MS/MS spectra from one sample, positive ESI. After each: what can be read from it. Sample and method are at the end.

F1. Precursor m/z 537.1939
70.0655 8 C4H8N+
84.0447 4 C4H6NO+
84.0810 12 C5H10N+
86.0964 13 C5H12N+
102.0553 4
104.1071 92 C5H14NO+ choline
110.0714 14
118.0865 2
129.1025 12
130.0865 2
147.1131 2
175.1194 5
221.0189 81
280.0921 100 C8H20NNaO6P+
281.0953 2
294.1563 2
537.1951 6 C16H40N2NaO12P2+ (precursor)
Assignment: [2M+Na]+ of C8H20NO6P: Glycero-3-phosphocholine, C[N+](C)(C)CCOP(=O)([O-])OCC(O)CO. Likely class: Glycerophospholipids. This ion alone may not settle the call. Confidence 0.91. Eluted at 0.2 min.

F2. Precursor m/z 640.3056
86.0966 6 C5H12N+
104.1070 2
110.0714 100 C5H8N3+
111.0749 3
122.0713 5 C6H8N3+
148.0606 3
150.0663 7 C7H8N3O+
167.0930 21 C7H11N4O+
171.1130 2
178.0617 6 C8H8N3O2+
178.1342 16 C10H16N3+
195.0880 22 C8H11N4O2+
206.1295 2
224.1145 12 C9H14N5O2+
234.0984 7
235.1554 3
248.1137 4
252.1095 11 C10H14N5O3+
260.1141 4
263.1505 4 C13H19N4O2+
288.1105 2
309.1306 5
337.1983 14
365.1940 8 C16H25N6O4+
380.1678 4
413.1779 5 C16H25N6O7+
422.2143 6
435.1625 5 C18H23N6O7+
465.2578 3
470.1996 2
493.2524 6
622.2925 2
640.3080 10 C26H42N9O10+ (precursor)
Assignment: Likely formula C26H41N9O10 ([M+H]+, ion C26H42N9O10+). Confidence 0.99. Eluted at 0.3 min.

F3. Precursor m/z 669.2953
70.0290 3
70.0655 3
86.0966 27 C5H12N+
87.0555 8 C3H7N2O+
88.0394 3
104.1070 6 C5H14NO+
110.0714 100 C5H8N3+
112.0506 3
136.0618 8 C5H6N5+
143.1178 7 C7H15N2O+
156.0770 80 C6H10N3O2+
171.1128 3
179.0930 3
184.0724 8 C7H10N3O3+
190.0615 4 C9H8N3O2+
191.0932 3
202.0823 4 C7H12N3O4+
207.0878 6 C9H11N4O2+
213.0513 15
225.0987 6 C9H13N4O3+
228.0618 6 C8H10N3O5+
230.0774 59 C8H12N3O5+
235.0825 16
236.0669 9 C10H10N3O4+
252.0627 3
252.1093 18 C10H14N5O3+
253.0931 26
268.1287 7 C12H18N3O4+
270.0735 9
270.1196 27
287.0991 23
400.1842 4
440.2264 8
652.2673 3
669.2955 10 C26H41N10O11+ (precursor)
Assignment: Likely formula C26H40N10O11 ([M+H]+, ion C26H41N10O11+). Likely class: Polypeptides. Confidence 0.98. Eluted at 0.3 min.

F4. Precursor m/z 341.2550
70.0655 80 C4H8N+
72.0811 12 C4H10N+
84.0445 5 C4H6NO+
84.0810 100 C5H10N+
86.0966 29 C5H12N+
101.1075 10 C5H13N2+
110.0714 87 C5H8N3+
111.0749 6
116.0708 14 C5H10NO2+
127.0867 8 C6H11N2O+
129.1024 38
138.0665 4
155.0816 4
156.0770 39 C6H10N3O2+
166.0612 6 C7H8N3O2+
181.1096 4
183.1495 14 C10H19N2O+
197.1650 29 C11H21N2O+
199.1078 21 C9H15N2O3+
200.1760 5 C10H22N3O+
209.1044 12 C11H15NO3+•
210.1605 18 C11H20N3O+
223.1551 5 C11H19N4O+
226.1192 7 C10H16N3O3+
227.1001 21
228.1706 5 C11H22N3O2+
244.1289 4
244.1647 4
245.1133 5
251.1505 6
278.2229 4 C16H28N3O+ loss of CH5NO2
306.2176 10 C17H28N3O2+ loss of H2O + NH3
313.2603 9 C16H33N4O2+ loss of CO
323.2445 28 C17H31N4O2+ loss of H2O
324.2304 3
341.2555 24 C17H33N4O3+ (precursor)
Assignment: Best ion formula, uncertain: C17H33N4O3+. Confidence 0.72. Eluted at 0.4 min.
Chance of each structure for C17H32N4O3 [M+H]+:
CC(C)CC1NC(=O)C(C(C)C)NC(=O)C(CCCCN)NC1=O (in silico): 0.04
CC(C)CC1NC(=O)C(CCCCN)NC(=O)C(C(C)C)NC1=O (in silico): 0.04
CCC(C)C1NC(=O)C(CCCCN)NC(=O)C(C(C)C)NC1=O (in silico): 0.03
not listed: 0.89

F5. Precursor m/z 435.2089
60.0449 26 C2H6NO+
70.0291 4
70.0655 7 C4H8N+
72.0811 13 C4H10N+
74.0604 10 C3H8NO+
84.0446 7 C4H6NO+
84.0809 7 C5H10N+
86.0966 66 C5H12N+
87.0554 11 C3H7N2O+
87.1000 3
102.0550 9 C4H8NO2+
106.0501 3
110.0714 4 C5H8N3+
128.1071 5 C7H14NO+
129.1024 5
130.0501 8 C5H8NO3+
130.0865 4 C6H12NO2+
148.0606 36 C5H10NO4+
159.0767 3
170.0451 6 C7H8NO4+
171.0766 6 C7H11N2O3+
173.1286 100 C8H17N2O2+
174.1322 3
183.1131 3
185.0923 3
187.1085 3
189.0873 8 C7H13N2O4+
199.0713 6 C8H11N2O4+
201.1236 26 C9H17N2O3+
203.1026 5 C8H15N2O4+
216.0979 5 C8H14N3O4+
217.0823 29 C8H13N2O5+
235.0927 65 C8H15N2O6+
270.1458 3
288.1559 4 C12H22N3O5+
417.1969 3
Assignment: Likely formula C17H30N4O9 ([M+H]+, ion C17H31N4O9+). Confidence 0.99. Eluted at 0.4 min.

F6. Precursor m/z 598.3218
70.0655 23 C4H8N+
72.0810 6 C4H10N+
84.0447 9 C4H6NO+
84.0812 6 C5H10N+
86.0967 31 C5H12N+
101.0714 3
102.0549 22 C4H8NO2+
110.0714 61 C5H8N3+
120.0806 13 C8H10N+
129.1022 21
147.0586 4
156.0770 100 C6H10N3O2+
173.1283 4
183.1128 12 C9H15N2O2+
199.0720 3
209.1403 3
217.0818 2
223.1542 2
226.1552 15 C11H20N3O2+
244.1651 2
251.1511 4
263.1033 3
269.1612 10 C12H21N4O3+
312.1554 7 C14H22N3O5+
330.1674 3
369.2259 3
598.3157 4 C26H44N7O9+ (precursor)
Assignment: Likely formula C26H43N7O9 ([M+H]+, ion C26H44N7O9+). Confidence 0.97. Eluted at 0.7 min.

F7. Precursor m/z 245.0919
70.0655 10 C4H8N+
74.0240 12 C2H4NO2+
84.0809 3
86.0966 3
130.0652 12 C9H8N+
142.0653 3
144.0809 100 C10H10N+
145.0846 5
157.0761 4
170.0602 35 C11H8NO+ loss of C2H5NO2
203.0816 19 C11H11N2O2+ loss of C2H2O
245.0920 16 C13H13N2O3+ (precursor)
Assignment: Composition C13H13N2O3+; not identified further. This ion alone may not settle the call. Confidence 0.96. Eluted at 0.7 min.

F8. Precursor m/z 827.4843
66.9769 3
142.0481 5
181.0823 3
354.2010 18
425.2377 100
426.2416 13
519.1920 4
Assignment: Likely formula C18H34N4O6 ([2M+Na]+, ion C36H68N8NaO12+). This ion alone may not settle the call. Confidence 0.92. Eluted at 0.9 min.

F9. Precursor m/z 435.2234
70.0655 65 C4H8N+
72.0811 3
74.0603 2
86.0966 4
120.0809 14 C8H10N+
159.0916 2
176.1072 14 C11H14NO+
181.0973 2
187.1079 100 C8H15N2O3+
188.1114 4
221.1289 6 C12H17N2O2+
249.1238 2
Assignment: Likely formula C21H30N4O6 ([M+H]+, ion C21H31N4O6+). Likely class: Polypeptides. Confidence 0.99. Eluted at 1.0 min.
Chance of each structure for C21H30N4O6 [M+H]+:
CC(NC(=O)C1CCCN1C(=O)C(Cc1ccccc1)NC(=O)C(N)C(C)O)C(=O)O (in silico): 0.11
CC(NC(=O)C1CCCN1C(=O)C(NC(=O)C(N)Cc1ccccc1)C(C)O)C(=O)O (in silico): 0.05
not listed: 0.84

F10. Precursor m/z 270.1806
55.0548 4 C4H7+
70.0655 18 C4H8N+
72.0812 100 C4H10N+
75.0556 7 C2H7N2O+
84.0812 3
86.0967 48 C5H12N+
101.0706 3
110.0715 59 C5H8N3+
111.0749 5
112.0875 5 C5H10N3+
129.1025 9
143.1181 75 C7H15N2O+
156.0771 15 C6H10N3O2+
157.0970 4 C7H13N2O2+
157.1089 9
171.1131 22 C8H15N2O2+ loss of C5H9NO
242.1980 9
251.1503 6
Assignment: Composition C13H24N3O3+; not identified further. May be an in-source fragment. Confidence 0.91. Eluted at 1.2 min.

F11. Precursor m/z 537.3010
70.0655 6 C4H8N+
72.0812 3 C4H10N+
76.9993 1
84.0445 2
84.0809 2
86.0966 8 C5H12N+
104.0530 3
120.0807 1
129.1022 2
136.9575 1
189.1703 2
264.1690 3 C12H23N3NaO2+
268.1268 2
310.1722 3 C10H24N5O6+
321.1903 8
353.7430 1
367.1956 62 C15H28N4NaO5+
368.1998 5
420.2595 22
421.2671 2
466.2639 36 C20H37N5NaO6+ loss of C3H5NO
467.2698 5
537.3023 100 C23H42N6NaO7+ (precursor)
Assignment: Likely formula C23H42N6O7 ([M+Na]+, ion C23H42N6NaO7+). Confidence 0.95. Eluted at 1.7 min.

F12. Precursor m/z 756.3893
60.0448 3
70.0654 6 C4H8N+
84.0811 2
86.0966 63 C5H12N+
102.0550 4 C4H8NO2+
110.0714 53 C5H8N3+
111.0746 2
129.1023 10
131.0820 3
156.0770 100 C6H10N3O2+
157.0804 3
159.0766 6 C6H11N2O3+
173.1284 6 C8H17N2O2+
183.1127 5 C9H15N2O2+
189.0867 3
199.0714 4 C8H11N2O4+
201.1236 5 C9H17N2O3+
217.0825 8
223.1556 2
251.1508 6 C12H19N4O2+
254.1499 7 C12H20N3O3+
269.1607 14
270.1438 4
299.1714 3
312.1553 2
330.1658 2
341.1819 2
756.3853 3 C32H54N9O12+ (precursor)
Assignment: Composition C32H54N9O12+; not identified further. Likely class: Polypeptides. Confidence 0.94. Eluted at 2.2 min.

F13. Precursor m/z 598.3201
70.0655 11 C4H8N+
72.0810 2
84.0446 5 C4H6NO+
84.0809 5 C5H10N+
86.0965 30 C5H12N+
102.0550 20 C4H8NO2+
110.0713 51 C5H8N3+
129.1021 5
156.0770 100 C6H10N3O2+
157.0806 2
173.1288 5 C8H17N2O2+
178.1337 3
183.1128 12 C9H15N2O2+
197.1288 2
199.0716 3
201.1233 6 C9H17N2O3+
215.1394 3
217.0815 3
243.1341 2
244.1657 3
251.1502 5
269.1612 12 C12H21N4O3+
312.1551 10 C14H22N3O5+
330.1656 5 C14H24N3O6+
598.3224 9 C26H44N7O9+ (precursor)
Assignment: Likely formula C26H43N7O9 ([M+H]+, ion C26H44N7O9+). Confidence 0.97. Eluted at 2.2 min.

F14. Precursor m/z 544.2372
70.0654 89 C4H8N+
72.0811 32 C4H10N+
74.0601 6 C3H8NO+
84.0446 14 C4H6NO+
84.0809 20 C5H10N+
86.0966 84 C5H12N+
87.0552 6 C3H7N2O+
101.0709 6 C4H9N2O+
102.0551 9 C4H8NO2+
110.0713 13 C5H8N3+
116.0704 6 C5H10NO2+
120.0810 7 C8H10N+
129.1022 27
143.1177 8 C7H15N2O+
155.0813 6 C7H11N2O2+
171.1127 13 C8H15N2O2+
173.1288 8 C8H17N2O2+
181.0583 8 C6H10N2NaO3+
199.0694 6 C6H12N2NaO4+
199.1082 5 C9H15N2O3+
201.1232 6 C9H17N2O3+
215.1395 8 C10H19N2O3+
228.1344 14 C10H18N3O3+
244.1664 8
282.1202 11 C11H16N5O4+
300.1315 20
313.2232 6 C15H29N4O3+
324.1670 8
328.1263 9
346.1373 17
425.1817 8
443.1906 42 C20H28N4NaO6+
444.1941 7
482.2383 30 C23H33N5NaO5+ loss of CH2O3
526.2268 9 C24H33N5NaO7+ loss of H2O
544.2377 100 C24H35N5NaO8+ (precursor)
Assignment: Likely formula C24H35N5O8 ([M+Na]+, ion C24H35N5NaO8+). Likely class: Polypeptides. This ion alone may not settle the call. Confidence 0.92. Eluted at 2.3 min.

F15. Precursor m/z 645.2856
70.0655 39 C4H8N+
72.0812 11 C4H10N+
84.0446 8 C4H6NO+
84.0809 10 C5H10N+
86.0966 70 C5H12N+
101.0709 5 C4H9N2O+
102.0551 5 C4H8NO2+
110.0715 12 C5H8N3+
120.0809 7 C8H10N+
129.1022 35
130.0495 5 C5H8NO3+
147.0765 6 C5H11N2O3+
173.1293 8
181.0588 5 C6H10N2NaO3+
187.1078 5 C8H15N2O3+
187.1442 30 C9H19N2O2+
201.1237 7 C9H17N2O3+
204.1343 9 C8H18N3O3+
215.1395 36 C10H19N2O3+
282.1216 13 C14H17N3NaO2+
300.1309 16
328.1261 5
328.2235 9 C16H30N3O4+
340.1508 6
346.1379 6 C15H21N3NaO5+
443.1900 18
454.2053 7
482.2426 14
498.2319 10
500.2115 8 C22H31N5NaO7+
526.2274 11 C24H33N5NaO7+
539.2596 6
544.2387 29
545.2385 6
583.2877 9 C27H40N6NaO7+ loss of CH2O3
645.2857 100 C28H42N6NaO10+ (precursor)
Assignment: Likely formula C28H42N6O10 ([M+Na]+, ion C28H42N6NaO10+). This ion alone may not settle the call. Confidence 0.91. Eluted at 2.3 min.

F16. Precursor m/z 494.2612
60.0449 4 C2H6NO+
70.0655 27 C4H8N+
71.0688 2
72.0811 11 C4H10N+
74.0604 3
84.0445 8 C4H6NO+
84.0810 14 C5H10N+
86.0966 32 C5H12N+
87.0555 5 C3H7N2O+
88.0395 2
101.0710 4 C4H9N2O+
102.0550 2
110.0713 8 C5H8N3+
116.0706 3
120.0809 100 C8H10N+
121.0843 3
128.1069 4 C7H14NO+
129.1024 15
130.0500 33 C5H8NO3+
132.0810 3
136.0759 5 C8H10NO+
147.0765 76 C5H11N2O3+
165.1025 6 C9H13N2O+
173.1286 56 C8H17N2O2+
174.1319 2
201.1234 20 C9H17N2O3+
223.1071 3
249.1229 2
260.0924 2
276.1339 3
277.1182 10 C14H17N2O4+
294.1447 50 C14H20N3O4+
295.1480 5
303.1717 2
348.1925 2
381.1738 2
Assignment: Likely formula C23H35N5O7 ([M+H]+, ion C23H36N5O7+). Confidence 0.98. Eluted at 2.5 min.
Chance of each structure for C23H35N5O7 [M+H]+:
CCC(C)C(NC(=O)C(N)CO)C(=O)NC(Cc1ccccc1)C(=O)NC(CCC(N)=O)C(=O)O (in silico): 0.08
CC(C)CC(NC(=O)C(N)CO)C(=O)NC(Cc1ccccc1)C(=O)NC(CCC(N)=O)C(=O)O (in silico): 0.05
not listed: 0.87

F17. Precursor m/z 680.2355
70.0655 90 C4H8N+
72.0810 27 C4H10N+
84.0446 14 C4H6NO+
84.0810 15 C5H10N+
86.0966 71 C5H12N+
87.0554 12 C3H7N2O+
88.0395 15 C3H6NO2+
101.0712 8 C4H9N2O+
104.0528 20 C4H10NS+
110.0715 23 C5H8N3+
120.0808 32 C8H10N+
129.1021 20
130.0653 86 C9H8N+
132.0807 12 C9H10N+
136.0755 6 C8H10NO+
142.0612 29 C5H8N3O2+
150.0586 5 C5H12NO2S+
156.0769 6 C6H10N3O2+
158.0843 5
159.0917 100 C10H11N2+
169.0762 35
169.0978 7 C8H13N2O2+
170.0605 18
187.0875 12 C11H11N2O+
187.1443 8 C9H19N2O2+
201.1235 7 C9H17N2O3+
215.1396 6 C10H19N2O3+
238.0979 6
239.0819 17
256.1084 29
273.1349 90
274.1404 5
283.1198 13
284.1032 32
301.1293 37
416.1581 6
Assignment: Likely formula C28H37N7O11S ([M+H]+, ion C28H38N7O11S+). Likely class: Polypeptides. Confidence 0.93. Eluted at 2.7 min.
Chance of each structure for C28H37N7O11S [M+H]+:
CSCCC(NC(=O)C(CC(=O)O)NC(=O)C(CC(=O)O)NC(=O)C(Cc1c[nH]c2ccccc12)NC(=O)C(N)CC(N)=O)C(=O)O: 0.51
not listed: 0.49

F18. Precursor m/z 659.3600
70.0655 34 C4H8N+
72.0811 16 C4H10N+
74.0604 3
84.0446 7 C4H6NO+
84.0810 6 C5H10N+
86.0965 100 C5H12N+
101.0708 6 C4H9N2O+
102.0549 8 C4H8NO2+
104.0529 3
110.0716 4 C5H8N3+
120.0810 4
129.1021 7
130.0502 3
143.1180 8 C7H15N2O+
147.0768 5 C5H11N2O3+
155.0816 3
159.0921 5 C10H11N2+
169.0610 3
171.1126 10 C8H15N2O2+
173.1288 4
183.1490 3
185.1654 5 C10H21N2O+
186.0869 7 C7H12N3O3+
187.1079 4 C8H15N2O3+
197.1286 4
199.1799 6 C11H23N2O+
201.1234 9 C9H17N2O3+
213.1604 4
215.1395 20 C10H19N2O3+
217.1194 5
225.1241 4 C11H17N2O3+
227.1759 4 C12H23N2O2+
243.1339 18 C11H19N2O4+
284.1965 6 C14H26N3O3+
304.1519 3
356.2179 7 C17H30N3O5+
Assignment: Likely formula C29H50N6O11 ([M+H]+, ion C29H51N6O11+). Confidence 0.97. Eluted at 2.9 min.

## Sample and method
Sample origin: Mus musculus
MS platform: Q Exactive
Sample: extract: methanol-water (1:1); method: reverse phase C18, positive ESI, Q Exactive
Project: ABX 3D Mouse Plates 1-16
Accession: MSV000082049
